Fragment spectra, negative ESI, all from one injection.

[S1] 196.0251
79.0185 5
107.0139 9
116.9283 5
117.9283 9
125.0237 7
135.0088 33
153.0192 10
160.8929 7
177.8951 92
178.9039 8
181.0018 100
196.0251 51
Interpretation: Assigned ions: 153.0192 C7H5O4-, 125.0237 C6H5O3-. Ion C8H6NO5-, likely [M-H]- of C8H7NO5; structure open. Estimated probability 1.00. Retention time: 1542 s. CE 40.
Structure candidates for C8H7NO5 [M-H]-, most likely first: 0.60 5-Nitrovanillin, COc1cc(C=O)cc([N+](=O)[O-])c1O | 0.03 (4-hydroxy-3-methoxyphenyl)-nitromethanone, COc1cc(C(=O)[N+](=O)[O-])ccc1O | 0.37 not listed

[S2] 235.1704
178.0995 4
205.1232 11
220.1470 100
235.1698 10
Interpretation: Ion C15H23O2-, likely [M-H]- of C15H24O2; structure open. Likely class: Phenols. Estimated probability 1.00. Retention time: 1543 s. CE 40.
Structure candidates for C15H24O2 [M-H]-, most likely first: 0.31 2,6-di-tert-butyl-4-methoxyphenol, COc1cc(C(C)(C)C)c(O)c(C(C)(C)C)c1 | 0.16 2,5-Di-tert-butyl-4-methoxyphenol, COc1cc(C(C)(C)C)c(O)cc1C(C)(C)C | 0.53 not listed

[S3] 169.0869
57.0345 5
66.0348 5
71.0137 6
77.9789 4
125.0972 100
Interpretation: Ion C9H13O3-, likely [M-H]- of C9H14O3; structure open. Estimated probability 0.97. Retention time: 1543 s. CE 40.
Structure candidates for C9H14O3 [M-H]-, most likely first: 0.09 CC(=O)C1CC(C(=O)O)C1(C)C | 0.08 2,2-dimethyl-4-oxocyclohexane-1-carboxylic acid, CC1(C)CC(=O)CCC1C(=O)O | 0.05 3,3-dimethyl-4-oxocyclohexane-1-carboxylic acid, CC1(C)CC(C(=O)O)CCC1=O | 0.04 2,2-dimethyl-5-oxocyclohexane-1-carboxylic acid, CC1(C)CCC(=O)CC1C(=O)O | 0.03 1-methyl-2-oxabicyclo[2.2.2]octane-3-carboxylic acid, CC12CCC(CC1)C(C(=O)O)O2 | 0.71 not listed

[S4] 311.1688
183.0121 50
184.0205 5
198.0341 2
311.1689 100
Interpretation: Ion C17H27O3S-, likely [M-H]- of C17H28O3S; structure open. Likely class: Benzene and substituted derivatives. Estimated probability 0.98. Retention time: 1546 s. CE 40.
Structure candidates for C17H28O3S [M-H]-, most likely first: 0.13 4-undecan-3-ylbenzenesulfonic acid, CCCCCCCCC(CC)c1ccc(S(=O)(=O)O)cc1 | 0.11 4-undecan-6-ylbenzenesulfonic acid, CCCCCC(CCCCC)c1ccc(S(=O)(=O)O)cc1 | 0.07 C11-LAS, CCCCCCC(CCCC)c1ccc(S(=O)(=O)O)cc1 | 0.07 4-undecan-2-ylbenzenesulfonic acid, CCCCCCCCCC(C)c1ccc(S(=O)(=O)O)cc1 | 0.62 not listed

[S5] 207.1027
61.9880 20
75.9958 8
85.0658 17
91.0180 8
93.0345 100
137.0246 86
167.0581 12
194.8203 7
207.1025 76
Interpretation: Composition C12H15O3-; not identified further. Likely class: Benzene and substituted derivatives. Estimated probability 1.00. Retention time: 1546 s. CE 40.

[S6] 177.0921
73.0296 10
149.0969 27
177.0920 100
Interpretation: Ion C11H13O2-, likely [M-H]- of C11H14O2; structure open. Estimated probability 0.98. Retention time: 1546 s. CE 40.
Structure candidates for C11H14O2 [M-H]-, most likely first: 0.12 4-tert-Butylbenzoic acid, CC(C)(C)c1ccc(C(=O)O)cc1 | 0.03 3-tert-Butyl-2-hydroxybenzaldehyde, CC(C)(C)c1cccc(C=O)c1O | 0.85 not listed

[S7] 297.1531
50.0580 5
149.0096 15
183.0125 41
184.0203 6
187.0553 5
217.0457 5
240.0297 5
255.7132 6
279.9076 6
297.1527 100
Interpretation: Composition C16H25O3S-; not identified further. Likely class: Benzene and substituted derivatives. Estimated probability 0.97. Retention time: 1549 s. CE 40.

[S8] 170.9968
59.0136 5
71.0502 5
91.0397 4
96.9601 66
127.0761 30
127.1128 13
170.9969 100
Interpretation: Composition C3H7O6S-; not identified further. Likely class: Organic sulfuric acids and derivatives. Estimated probability 0.91. Retention time: 1551 s. CE 40.

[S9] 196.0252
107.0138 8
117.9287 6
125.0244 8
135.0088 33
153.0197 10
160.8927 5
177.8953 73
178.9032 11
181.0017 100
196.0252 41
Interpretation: Ion C8H6NO5-, likely [M-H]- of C8H7NO5; structure open. Likely class: Benzene and substituted derivatives. Estimated probability 1.00. Retention time: 1553 s. CE 40.
Structure candidates for C8H7NO5 [M-H]-, most likely first: 0.60 5-Nitrovanillin, COc1cc(C=O)cc([N+](=O)[O-])c1O | 0.03 (4-hydroxy-3-methoxyphenyl)-nitromethanone, COc1cc(C(=O)[N+](=O)[O-])ccc1O | 0.37 not listed

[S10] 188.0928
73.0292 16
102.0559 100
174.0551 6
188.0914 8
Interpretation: Assigned ions: 102.0559 C4H8NO2-, 73.0292 C3H5O2-. Ion C8H14NO4-, likely [M-H]- of C8H15NO4; structure open. Estimated probability 0.94. Retention time: 1553 s. CE 40.

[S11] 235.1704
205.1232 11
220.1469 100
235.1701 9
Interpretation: Ion C15H23O2-, likely [M-H]- of C15H24O2; structure open. Likely class: Phenols. Estimated probability 1.00. Retention time: 1554 s. CE 40.
Structure candidates for C15H24O2 [M-H]-, most likely first: 0.31 2,6-di-tert-butyl-4-methoxyphenol, COc1cc(C(C)(C)C)c(O)c(C(C)(C)C)c1 | 0.16 2,5-Di-tert-butyl-4-methoxyphenol, COc1cc(C(C)(C)C)c(O)cc1C(C)(C)C | 0.53 not listed

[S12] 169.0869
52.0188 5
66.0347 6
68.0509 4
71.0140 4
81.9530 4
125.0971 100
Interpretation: Fragment formulas: 125.0971 C8H13O-, 71.0140 C3H3O2-. Ion C9H13O3-, likely [M-H]- of C9H14O3; structure open. Estimated probability 0.97. Retention time: 1555 s. CE 40.
Structure candidates for C9H14O3 [M-H]-, most likely first: 0.10 CC(=O)C1CC(C(=O)O)C1(C)C | 0.08 2,2-dimethyl-4-oxocyclohexane-1-carboxylic acid, CC1(C)CC(=O)CCC1C(=O)O | 0.05 3,3-dimethyl-4-oxocyclohexane-1-carboxylic acid, CC1(C)CC(C(=O)O)CCC1=O | 0.04 2,2-dimethyl-5-oxocyclohexane-1-carboxylic acid, CC1(C)CCC(=O)CC1C(=O)O | 0.03 1-methyl-2-oxabicyclo[2.2.2]octane-3-carboxylic acid, CC12CCC(CC1)C(C(=O)O)O2 | 0.70 not listed

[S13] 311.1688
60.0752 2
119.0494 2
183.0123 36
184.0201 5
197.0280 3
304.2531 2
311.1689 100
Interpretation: Peaks explained: 197.0280 C9H9O3S-, 183.0123 C8H7O3S-, 119.0494 C8H7O-. Ion C17H27O3S-, likely [M-H]- of C17H28O3S; structure open. Likely class: Benzene and substituted derivatives. Estimated probability 0.99. Retention time: 1556 s. CE 40.
Structure candidates for C17H28O3S [M-H]-, most likely first: 0.13 4-undecan-3-ylbenzenesulfonic acid, CCCCCCCCC(CC)c1ccc(S(=O)(=O)O)cc1 | 0.11 4-undecan-6-ylbenzenesulfonic acid, CCCCCC(CCCCC)c1ccc(S(=O)(=O)O)cc1 | 0.07 C11-LAS, CCCCCCC(CCCC)c1ccc(S(=O)(=O)O)cc1 | 0.07 4-undecan-2-ylbenzenesulfonic acid, CCCCCCCCCC(C)c1ccc(S(=O)(=O)O)cc1 | 0.62 not listed

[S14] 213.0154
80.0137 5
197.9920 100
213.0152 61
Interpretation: Ion C7H5N2O6-, likely [M-H]- of C7H6N2O6; structure open. Estimated probability 0.86. Retention time: 1557 s. CE 40.

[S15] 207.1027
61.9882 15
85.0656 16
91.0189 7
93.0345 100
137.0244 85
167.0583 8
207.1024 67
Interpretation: Composition C12H15O3-; not identified further. Likely class: Benzene and substituted derivatives. Estimated probability 1.00. Retention time: 1558 s. CE 40.

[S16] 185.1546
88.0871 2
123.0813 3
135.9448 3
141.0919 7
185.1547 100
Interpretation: Fragment formulas: 141.0919 C8H13O2-, 123.0813 C8H11O-. Composition C11H21O2-; not identified further. Estimated probability 0.97. Retention time: 1560 s. CE 40.

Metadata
Mass spectrometer: Thermo Q Exactive HF-X Orbitrap
Preparation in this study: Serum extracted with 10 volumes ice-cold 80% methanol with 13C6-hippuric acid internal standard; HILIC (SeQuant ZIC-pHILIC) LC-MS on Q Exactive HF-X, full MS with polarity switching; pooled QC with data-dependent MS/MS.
Method: negative ion data-dependent MS/MS
Run type: pooled QC
Run details: material: Blood (serum); chromatography: HILIC; SeQuant ZIC- pHILIC (150 x 2.1mm,5um)
Study: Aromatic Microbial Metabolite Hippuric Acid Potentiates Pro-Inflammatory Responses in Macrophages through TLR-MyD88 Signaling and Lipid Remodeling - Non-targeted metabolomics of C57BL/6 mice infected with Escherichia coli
